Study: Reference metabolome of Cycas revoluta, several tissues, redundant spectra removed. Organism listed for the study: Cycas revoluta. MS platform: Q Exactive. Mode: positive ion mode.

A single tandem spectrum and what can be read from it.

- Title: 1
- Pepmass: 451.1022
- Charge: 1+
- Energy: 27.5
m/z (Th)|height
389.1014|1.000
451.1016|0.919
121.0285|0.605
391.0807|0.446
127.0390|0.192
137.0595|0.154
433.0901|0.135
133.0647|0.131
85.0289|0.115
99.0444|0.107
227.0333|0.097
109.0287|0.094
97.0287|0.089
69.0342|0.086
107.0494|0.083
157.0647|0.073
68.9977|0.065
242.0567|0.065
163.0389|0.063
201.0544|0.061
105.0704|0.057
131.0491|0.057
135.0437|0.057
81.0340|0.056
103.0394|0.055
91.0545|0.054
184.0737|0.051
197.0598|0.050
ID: Best ion formula, uncertain: C24H19O9+. (p = 0.62).
Peaks: 68.9977: C3HO2+ | 69.0342: C4H5O+ | 81.0340: C5H5O+ | 85.0289: C4H5O2+ | 91.0545: C7H7+ | 97.0287: C5H5O2+ | 99.0444: C5H7O2+ | 103.0394: C4H7O3+ | 105.0704: C8H9+ | 107.0494: C7H7O+ | 109.0287: C6H5O2+ | 121.0285: C7H5O2+ | 127.0390: C6H7O3+ | 131.0491: C9H7O+ | 133.0647: C9H9O+ | 135.0437: C8H7O2+ | 137.0595: C8H9O2+ | 157.0647: C11H9O+ | 163.0389: C9H7O3+ | 197.0598: C13H9O2+ | 201.0544: C12H9O3+ | 227.0333: C13H7O4+ | 389.1014: C23H17O6+ | 391.0807: C22H15O7+ | 451.1016: C24H19O9+ (precursor)
